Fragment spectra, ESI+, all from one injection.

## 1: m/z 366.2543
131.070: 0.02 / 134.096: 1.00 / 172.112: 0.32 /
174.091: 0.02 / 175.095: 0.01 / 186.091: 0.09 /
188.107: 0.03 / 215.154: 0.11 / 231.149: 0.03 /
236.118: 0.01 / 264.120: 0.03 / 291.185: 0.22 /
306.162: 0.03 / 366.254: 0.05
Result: Ion formula C23H32N3O+; adduct and structure open. RT = 217 s.
Assigned peaks: 134.096 C9H12N+; 172.112 C12H14N+; 186.091 C12H12NO+; 215.154 C14H19N2+; 291.185 C20H23N2+; 366.254 C23H32N3O+ (precursor)

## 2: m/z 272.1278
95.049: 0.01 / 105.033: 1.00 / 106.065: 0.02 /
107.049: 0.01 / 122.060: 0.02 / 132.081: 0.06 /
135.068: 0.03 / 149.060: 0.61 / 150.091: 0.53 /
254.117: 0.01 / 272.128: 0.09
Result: Likely formula C16H17NO3 ([M+H]+, ion C16H18NO3+). Likely class: Benzene and substituted derivatives. RT = 189 s.
Assigned peaks: 105.033 C7H5O+; 132.081 C9H10N+; 149.060 C9H9O2+; 150.091 C9H12NO+; 272.128 C16H18NO3+ (precursor)

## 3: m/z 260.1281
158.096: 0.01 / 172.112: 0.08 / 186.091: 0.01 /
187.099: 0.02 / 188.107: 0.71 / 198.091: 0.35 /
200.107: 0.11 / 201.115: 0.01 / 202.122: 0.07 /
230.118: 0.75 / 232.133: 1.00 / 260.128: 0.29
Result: Ion formula C15H18NO3+; adduct and structure open. RT = 192 s.
Assigned peaks: 172.112 C12H14N+; 188.107 C12H14NO+; 198.091 C13H12NO+; 200.107 C13H14NO+; 202.122 C13H16NO+; 230.118 C14H16NO2+; 232.133 C14H18NO2+; 260.128 C15H18NO3+ (precursor)

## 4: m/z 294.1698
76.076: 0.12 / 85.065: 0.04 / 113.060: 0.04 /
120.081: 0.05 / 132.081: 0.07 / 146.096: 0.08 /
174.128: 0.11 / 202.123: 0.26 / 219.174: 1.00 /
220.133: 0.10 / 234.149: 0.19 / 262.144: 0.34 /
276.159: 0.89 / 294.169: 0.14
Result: Ion formula C16H24NO4+; adduct and structure open. RT = 201 s.
Assigned peaks: 76.076 C3H10NO+; 113.060 C6H9O2+; 120.081 C8H10N+; 132.081 C9H10N+; 146.096 C10H12N+; 174.128 C12H16N+; 202.123 C13H16NO+; 219.174 C15H23O+; 220.133 C13H18NO2+; 234.149 C14H20NO2+; 262.144 C15H20NO3+; 276.159 C16H22NO3+; 294.169 C16H24NO4+ (precursor)

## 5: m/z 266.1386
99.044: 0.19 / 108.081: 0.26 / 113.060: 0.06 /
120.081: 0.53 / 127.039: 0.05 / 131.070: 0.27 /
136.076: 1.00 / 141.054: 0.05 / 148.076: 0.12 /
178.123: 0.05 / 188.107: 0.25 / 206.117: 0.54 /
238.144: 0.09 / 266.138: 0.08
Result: Ion formula C14H20NO4+; adduct and structure open. RT = 182 s.
Assigned peaks: 99.044 C5H7O2+; 108.081 C7H10N+; 113.060 C6H9O2+; 120.081 C8H10N+; 127.039 C6H7O3+; 131.070 C6H11O3+; 136.076 C8H10NO+; 141.054 C7H9O3+; 148.076 C9H10NO+; 178.123 C11H16NO+; 188.107 C12H14NO+; 206.117 C12H16NO2+; 238.144 C13H20NO3+; 266.138 C14H20NO4+ (precursor)

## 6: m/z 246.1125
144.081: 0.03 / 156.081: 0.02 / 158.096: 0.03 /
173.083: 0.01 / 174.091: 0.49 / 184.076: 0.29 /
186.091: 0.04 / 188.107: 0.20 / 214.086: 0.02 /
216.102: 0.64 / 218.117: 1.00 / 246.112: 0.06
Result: Ion formula C14H16NO3+; adduct and structure open. RT = 200 s.
Assigned peaks: 174.091 C11H12NO+; 184.076 C12H10NO+; 186.091 C12H12NO+; 188.107 C12H14NO+; 216.102 C13H14NO2+; 218.117 C13H16NO2+; 246.112 C14H16NO3+ (precursor)

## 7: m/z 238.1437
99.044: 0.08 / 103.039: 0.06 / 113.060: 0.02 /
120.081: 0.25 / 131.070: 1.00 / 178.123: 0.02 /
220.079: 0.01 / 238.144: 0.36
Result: Ion formula C13H20NO3+; adduct and structure open. RT = 187 s.
Assigned peaks: 99.044 C5H7O2+; 103.039 C4H7O3+; 120.081 C8H10N+; 131.070 C6H11O3+; 238.144 C13H20NO3+ (precursor)

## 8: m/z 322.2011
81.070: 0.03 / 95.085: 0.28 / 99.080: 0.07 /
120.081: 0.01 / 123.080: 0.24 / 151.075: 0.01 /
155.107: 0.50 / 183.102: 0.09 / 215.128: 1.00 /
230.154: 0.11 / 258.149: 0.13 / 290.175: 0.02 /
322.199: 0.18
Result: Likely formula C18H27NO4 ([M+H]+, ion C18H28NO4+). RT = 208 s.
Assigned peaks: 95.085 C7H11+; 99.080 C6H11O+; 123.080 C8H11O+; 155.107 C9H15O2+; 183.102 C10H15O3+; 215.128 C11H19O4+; 230.154 C15H20NO+; 258.149 C16H20NO2+; 322.199 C18H28NO4+ (precursor)

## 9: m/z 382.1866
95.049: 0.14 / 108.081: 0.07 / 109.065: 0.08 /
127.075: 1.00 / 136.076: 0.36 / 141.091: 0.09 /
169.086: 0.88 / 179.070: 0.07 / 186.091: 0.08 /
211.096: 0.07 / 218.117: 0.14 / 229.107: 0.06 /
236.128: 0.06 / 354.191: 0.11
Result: Likely formula C19H27NO7 ([M+H]+, ion C19H28NO7+). RT = 196 s.
Assigned peaks: 95.049 C6H7O+; 108.081 C7H10N+; 109.065 C7H9O+; 127.075 C7H11O2+; 136.076 C8H10NO+; 141.091 C8H13O2+; 169.086 C9H13O3+; 179.070 C10H11O3+; 186.091 C12H12NO+; 211.096 C11H15O4+; 218.117 C13H16NO2+; 229.107 C11H17O5+; 236.128 C13H18NO3+; 354.191 C18H28NO6+

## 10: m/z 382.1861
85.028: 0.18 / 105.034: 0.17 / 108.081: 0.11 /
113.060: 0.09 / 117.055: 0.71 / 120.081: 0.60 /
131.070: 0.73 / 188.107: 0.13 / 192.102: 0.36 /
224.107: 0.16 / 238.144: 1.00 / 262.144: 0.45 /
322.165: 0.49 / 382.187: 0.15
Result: Ion formula C19H28NO7+; adduct and structure open. RT = 207 s.
Assigned peaks: 85.028 C4H5O2+; 105.034 C7H5O+; 108.081 C7H10N+; 113.060 C6H9O2+; 117.055 C5H9O3+; 120.081 C8H10N+; 131.070 C6H11O3+; 188.107 C12H14NO+; 192.102 C11H14NO2+; 238.144 C13H20NO3+; 262.144 C15H20NO3+; 322.165 C17H24NO5+; 382.187 C19H28NO7+ (precursor)

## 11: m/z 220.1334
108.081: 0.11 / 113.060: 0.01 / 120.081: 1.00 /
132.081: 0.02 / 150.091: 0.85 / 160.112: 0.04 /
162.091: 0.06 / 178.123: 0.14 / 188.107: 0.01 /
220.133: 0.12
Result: Likely formula C13H17NO2 ([M+H]+, ion C13H18NO2+). RT = 186 s.
Assigned peaks: 108.081 C7H10N+; 120.081 C8H10N+; 150.091 C9H12NO+; 160.112 C11H14N+; 162.091 C10H12NO+; 178.123 C11H16NO+; 220.133 C13H18NO2+ (precursor)

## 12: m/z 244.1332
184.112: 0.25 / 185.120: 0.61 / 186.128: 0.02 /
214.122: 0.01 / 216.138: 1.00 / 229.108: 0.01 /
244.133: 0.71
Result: Ion formula C15H18NO2+; adduct and structure open. RT = 185 s.
Assigned peaks: 184.112 C13H14N+; 185.120 C13H15N+•; 216.138 C14H18NO+; 244.133 C15H18NO2+ (precursor)

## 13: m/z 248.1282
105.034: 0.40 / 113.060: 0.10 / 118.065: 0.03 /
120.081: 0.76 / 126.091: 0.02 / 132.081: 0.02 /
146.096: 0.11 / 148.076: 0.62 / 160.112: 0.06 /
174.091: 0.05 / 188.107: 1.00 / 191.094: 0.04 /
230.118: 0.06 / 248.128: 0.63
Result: Likely formula C14H17NO3 ([M+H]+, ion C14H18NO3+). RT = 189 s.
Assigned peaks: 105.034 C7H5O+; 113.060 C6H9O2+; 120.081 C8H10N+; 146.096 C10H12N+; 148.076 C9H10NO+; 160.112 C11H14N+; 174.091 C11H12NO+; 188.107 C12H14NO+; 230.118 C14H16NO2+; 248.128 C14H18NO3+ (precursor)

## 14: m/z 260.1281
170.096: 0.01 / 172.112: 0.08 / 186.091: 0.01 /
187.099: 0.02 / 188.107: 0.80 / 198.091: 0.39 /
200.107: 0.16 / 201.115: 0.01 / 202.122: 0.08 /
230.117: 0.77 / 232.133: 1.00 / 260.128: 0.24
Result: Ion formula C15H18NO3+; adduct and structure open. RT = 205 s.
Assigned peaks: 172.112 C12H14N+; 188.107 C12H14NO+; 198.091 C13H12NO+; 200.107 C13H14NO+; 202.122 C13H16NO+; 230.117 C14H16NO2+; 232.133 C14H18NO2+; 260.128 C15H18NO3+ (precursor)

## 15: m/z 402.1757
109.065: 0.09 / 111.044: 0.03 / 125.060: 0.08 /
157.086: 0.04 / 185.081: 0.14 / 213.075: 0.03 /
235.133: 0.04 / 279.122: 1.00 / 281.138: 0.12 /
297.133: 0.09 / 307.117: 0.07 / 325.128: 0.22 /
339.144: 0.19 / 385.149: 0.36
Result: Likely formula C18H24O9 ([M+NH4]+, ion C18H28NO9+). RT = 212 s.
Assigned peaks: 109.065 C7H9O+; 125.060 C7H9O2+; 157.086 C8H13O3+; 185.081 C9H13O4+; 279.122 C15H19O5+; 281.138 C15H21O5+; 297.133 C15H21O6+; 307.117 C16H19O6+; 325.128 C16H21O7+; 339.144 C17H23O7+; 385.149 C18H25O9+

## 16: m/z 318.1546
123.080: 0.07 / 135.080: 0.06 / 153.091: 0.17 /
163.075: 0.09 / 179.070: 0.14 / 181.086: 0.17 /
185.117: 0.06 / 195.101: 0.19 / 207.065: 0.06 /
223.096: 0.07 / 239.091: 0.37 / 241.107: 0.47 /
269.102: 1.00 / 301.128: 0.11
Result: Likely formula C14H20O7 ([M+NH4]+, ion C14H24NO7+). RT = 184 s.
Assigned peaks: 123.080 C8H11O+; 135.080 C9H11O+; 153.091 C9H13O2+; 163.075 C10H11O2+; 181.086 C10H13O3+; 185.117 C10H17O3+; 195.101 C11H15O3+; 207.065 C11H11O4+; 223.096 C12H15O4+; 239.091 C12H15O5+; 241.107 C12H17O5+; 269.102 C13H17O6+; 301.128 C14H21O7+

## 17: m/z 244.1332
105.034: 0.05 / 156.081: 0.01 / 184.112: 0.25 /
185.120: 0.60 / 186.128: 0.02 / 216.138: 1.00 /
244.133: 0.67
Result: Ion formula C15H18NO2+; adduct and structure open. RT = 191 s.
Assigned peaks: 105.034 C7H5O+; 184.112 C13H14N+; 185.120 C13H15N+•; 216.138 C14H18NO+; 244.133 C15H18NO2+ (precursor)

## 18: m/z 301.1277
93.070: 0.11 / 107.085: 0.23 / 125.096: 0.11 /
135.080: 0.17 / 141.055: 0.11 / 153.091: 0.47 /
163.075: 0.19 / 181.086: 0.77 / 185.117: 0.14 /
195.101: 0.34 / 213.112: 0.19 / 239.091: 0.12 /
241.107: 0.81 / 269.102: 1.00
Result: Likely formula C14H20O7 ([M+H]+, ion C14H21O7+). RT = 185 s.
Assigned peaks: 93.070 C7H9+; 107.085 C8H11+; 125.096 C8H13O+; 135.080 C9H11O+; 141.055 C7H9O3+; 153.091 C9H13O2+; 163.075 C10H11O2+; 181.086 C10H13O3+; 185.117 C10H17O3+; 195.101 C11H15O3+; 213.112 C11H17O4+; 239.091 C12H15O5+; 241.107 C12H17O5+; 269.102 C13H17O6+

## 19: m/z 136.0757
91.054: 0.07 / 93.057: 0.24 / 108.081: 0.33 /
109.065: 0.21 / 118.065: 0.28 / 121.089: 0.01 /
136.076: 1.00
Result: Ion formula C8H10NO+; adduct and structure open. Likely class: Benzene and substituted derivatives. RT = 185 s.
Assigned peaks: 91.054 C7H7+; 93.057 C6H7N+•; 108.081 C7H10N+; 109.065 C7H9O+; 118.065 C8H8N+; 136.076 C8H10NO+ (precursor)

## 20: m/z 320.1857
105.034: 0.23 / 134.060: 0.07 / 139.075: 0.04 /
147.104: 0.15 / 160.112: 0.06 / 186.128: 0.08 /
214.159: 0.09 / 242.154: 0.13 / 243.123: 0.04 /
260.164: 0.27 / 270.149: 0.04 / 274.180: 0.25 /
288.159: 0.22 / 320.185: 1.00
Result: Likely formula C18H25NO4 ([M+H]+, ion C18H26NO4+). RT = 210 s.
Assigned peaks: 105.034 C7H5O+; 134.060 C8H8NO+; 139.075 C8H11O2+; 147.104 C10H13N+•; 160.112 C11H14N+; 186.128 C13H16N+; 214.159 C15H20N+; 242.154 C16H20NO+; 260.164 C16H22NO2+; 270.149 C17H20NO2+; 274.180 C17H24NO2+; 288.159 C17H22NO3+; 320.185 C18H26NO4+ (precursor)

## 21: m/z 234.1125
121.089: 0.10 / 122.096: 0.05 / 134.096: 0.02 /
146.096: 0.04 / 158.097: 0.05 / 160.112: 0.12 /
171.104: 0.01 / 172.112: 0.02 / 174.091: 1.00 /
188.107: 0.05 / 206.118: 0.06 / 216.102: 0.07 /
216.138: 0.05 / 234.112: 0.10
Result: Likely formula C13H15NO3 ([M+H]+, ion C13H16NO3+). RT = 186 s.
Assigned peaks: 122.096 C8H12N+; 158.097 C11H12N+; 160.112 C11H14N+; 174.091 C11H12NO+; 188.107 C12H14NO+; 206.118 C12H16NO2+; 216.102 C13H14NO2+; 234.112 C13H16NO3+ (precursor)

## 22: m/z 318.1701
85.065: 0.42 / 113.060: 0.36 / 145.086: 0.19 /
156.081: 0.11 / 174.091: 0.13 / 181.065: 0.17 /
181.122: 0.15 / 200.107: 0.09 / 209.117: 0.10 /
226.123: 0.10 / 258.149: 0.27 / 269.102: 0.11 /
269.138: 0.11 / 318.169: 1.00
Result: Ion formula C18H24NO4+; adduct and structure open. RT = 213 s.
Assigned peaks: 85.065 C5H9O+; 113.060 C6H9O2+; 145.086 C7H13O3+; 156.081 C11H10N+; 174.091 C11H12NO+; 181.122 C11H17O2+; 200.107 C13H14NO+; 209.117 C12H17O3+; 226.123 C15H16NO+; 258.149 C16H20NO2+; 318.169 C18H24NO4+ (precursor)

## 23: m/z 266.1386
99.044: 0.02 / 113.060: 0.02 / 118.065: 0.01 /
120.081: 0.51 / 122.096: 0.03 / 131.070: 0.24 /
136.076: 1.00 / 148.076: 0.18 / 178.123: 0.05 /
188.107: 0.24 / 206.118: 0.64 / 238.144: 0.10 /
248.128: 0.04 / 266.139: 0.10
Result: Ion formula C14H20NO4+; adduct and structure open. RT = 193 s.
Assigned peaks: 120.081 C8H10N+; 131.070 C6H11O3+; 136.076 C8H10NO+; 148.076 C9H10NO+; 178.123 C11H16NO+; 188.107 C12H14NO+; 206.118 C12H16NO2+; 238.144 C13H20NO3+; 248.128 C14H18NO3+; 266.139 C14H20NO4+ (precursor)

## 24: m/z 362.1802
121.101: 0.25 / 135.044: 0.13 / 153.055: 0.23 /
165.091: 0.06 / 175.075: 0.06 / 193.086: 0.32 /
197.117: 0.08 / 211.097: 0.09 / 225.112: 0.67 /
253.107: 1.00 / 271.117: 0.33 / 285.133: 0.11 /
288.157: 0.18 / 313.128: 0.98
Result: Likely formula C16H24O8 ([M+NH4]+, ion C16H28NO8+). RT = 211 s.
Assigned peaks: 121.101 C9H13+; 135.044 C8H7O2+; 153.055 C8H9O3+; 165.091 C10H13O2+; 175.075 C11H11O2+; 193.086 C11H13O3+; 197.117 C11H17O3+; 211.097 C11H15O4+; 225.112 C12H17O4+; 253.107 C13H17O5+; 271.117 C13H19O6+; 285.133 C14H21O6+; 313.128 C15H21O7+

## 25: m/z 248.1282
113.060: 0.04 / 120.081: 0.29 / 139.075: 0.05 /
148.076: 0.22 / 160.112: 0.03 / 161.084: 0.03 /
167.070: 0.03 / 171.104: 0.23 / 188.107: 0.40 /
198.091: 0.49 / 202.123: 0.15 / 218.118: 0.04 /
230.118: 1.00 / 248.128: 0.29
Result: Likely formula C14H17NO3 ([M+H]+, ion C14H18NO3+). RT = 184 s.
Assigned peaks: 120.081 C8H10N+; 139.075 C8H11O2+; 148.076 C9H10NO+; 171.104 C12H13N+•; 188.107 C12H14NO+; 198.091 C13H12NO+; 202.123 C13H16NO+; 218.118 C13H16NO2+; 230.118 C14H16NO2+; 248.128 C14H18NO3+ (precursor)

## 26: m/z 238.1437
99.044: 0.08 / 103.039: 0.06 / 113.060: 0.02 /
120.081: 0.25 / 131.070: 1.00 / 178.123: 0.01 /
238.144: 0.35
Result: Ion formula C13H20NO3+; adduct and structure open. RT = 205 s.
Assigned peaks: 99.044 C5H7O2+; 103.039 C4H7O3+; 120.081 C8H10N+; 131.070 C6H11O3+; 238.144 C13H20NO3+ (precursor)

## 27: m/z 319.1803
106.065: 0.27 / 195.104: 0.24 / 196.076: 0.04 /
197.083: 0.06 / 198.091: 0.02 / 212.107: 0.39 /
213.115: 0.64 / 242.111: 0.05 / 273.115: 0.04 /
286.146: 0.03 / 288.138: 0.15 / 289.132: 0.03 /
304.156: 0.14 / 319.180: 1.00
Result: Likely formula C21H22N2O ([M+H]+, ion C21H23N2O+). RT = 195 s.
Assigned peaks: 106.065 C7H8N+; 195.104 C14H13N+•; 196.076 C13H10NO+; 212.107 C14H14NO+; 213.115 C14H15NO+•; 288.138 C20H18NO+; 304.156 C20H20N2O+•; 319.180 C21H23N2O+ (precursor)

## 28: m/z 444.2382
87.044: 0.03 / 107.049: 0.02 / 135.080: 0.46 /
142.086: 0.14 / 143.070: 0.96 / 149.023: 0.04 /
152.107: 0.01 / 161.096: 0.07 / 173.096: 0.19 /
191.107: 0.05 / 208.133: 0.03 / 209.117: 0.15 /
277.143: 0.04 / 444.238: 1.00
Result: Likely formula C25H33NO6 ([M+H]+, ion C25H34NO6+). RT = 209 s.
Chance of each structure: C=C(C)C(=O)OCC(O)COc1ccc(C(C)(C)c2ccc(OCC(O)CN)cc2)cc1 as [M+H]+ (in silico) (9%); C=C(C)C(=O)OCC(O)COc1ccc(C(C)(C)c2ccc(OCC3CO3)cc2)cc1 as [M+NH4]+ (4%); something else (87%)
Assigned peaks: 135.080 C9H11O+; 142.086 C7H12NO2+; 143.070 C7H11O3+; 149.023 C8H5O3+; 161.096 C11H13O+; 173.096 C12H13O+; 191.107 C12H15O2+; 209.117 C12H17O3+; 444.238 C25H34NO6+ (precursor)

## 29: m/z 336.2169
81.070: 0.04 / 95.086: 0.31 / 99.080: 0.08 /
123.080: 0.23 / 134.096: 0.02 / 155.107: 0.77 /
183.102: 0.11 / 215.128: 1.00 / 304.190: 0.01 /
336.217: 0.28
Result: Ion formula C19H30NO4+; adduct and structure open. RT = 215 s.
Assigned peaks: 81.070 C6H9+; 95.086 C7H11+; 99.080 C6H11O+; 123.080 C8H11O+; 155.107 C9H15O2+; 183.102 C10H15O3+; 215.128 C11H19O4+; 336.217 C19H30NO4+ (precursor)

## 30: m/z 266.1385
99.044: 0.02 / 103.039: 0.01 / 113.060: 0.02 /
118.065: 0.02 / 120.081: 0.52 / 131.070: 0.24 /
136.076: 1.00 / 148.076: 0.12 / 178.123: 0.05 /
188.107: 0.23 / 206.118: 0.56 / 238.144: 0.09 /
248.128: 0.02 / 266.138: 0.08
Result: Ion formula C14H20NO4+; adduct and structure open. RT = 188 s.
Assigned peaks: 120.081 C8H10N+; 131.070 C6H11O3+; 136.076 C8H10NO+; 148.076 C9H10NO+; 178.123 C11H16NO+; 188.107 C12H14NO+; 206.118 C12H16NO2+; 238.144 C13H20NO3+; 266.138 C14H20NO4+ (precursor)

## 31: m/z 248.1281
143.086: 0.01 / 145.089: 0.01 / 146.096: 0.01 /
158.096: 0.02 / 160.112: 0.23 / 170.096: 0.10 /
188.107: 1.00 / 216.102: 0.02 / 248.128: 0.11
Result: Likely formula C14H17NO3 ([M+H]+, ion C14H18NO3+). RT = 215 s.
Chance of each structure for C14H17NO3 [M+H]+: COC(=O)C1CCC(=O)N1c1c(C)cccc1C (in silico) (13%); something else (87%)
Assigned peaks: 160.112 C11H14N+; 170.096 C12H12N+; 188.107 C12H14NO+; 248.128 C14H18NO3+ (precursor)

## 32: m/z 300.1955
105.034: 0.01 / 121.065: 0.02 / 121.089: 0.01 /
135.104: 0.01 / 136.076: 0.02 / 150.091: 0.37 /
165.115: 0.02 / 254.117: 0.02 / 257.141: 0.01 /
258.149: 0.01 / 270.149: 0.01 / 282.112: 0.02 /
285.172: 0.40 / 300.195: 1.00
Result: Ion formula C19H26NO2+; adduct and structure open. May be an in-source fragment. RT = 198 s.
Assigned peaks: 136.076 C8H10NO+; 150.091 C9H12NO+; 285.172 C18H23NO2+•; 300.195 C19H26NO2+ (precursor)

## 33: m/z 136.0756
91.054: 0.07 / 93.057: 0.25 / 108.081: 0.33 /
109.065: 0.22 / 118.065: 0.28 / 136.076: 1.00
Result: Ion formula C8H10NO+; adduct and structure open. RT = 190 s.
Assigned peaks: 91.054 C7H7+; 93.057 C6H7N+•; 108.081 C7H10N+; 109.065 C7H9O+; 118.065 C8H8N+; 136.076 C8H10NO+ (precursor)

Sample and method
Organism: Homo sapiens
Mass spectrometer: Q Exactive
Run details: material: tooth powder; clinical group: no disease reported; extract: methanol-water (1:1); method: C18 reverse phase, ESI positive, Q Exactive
Data set: phase2 1000 teeth
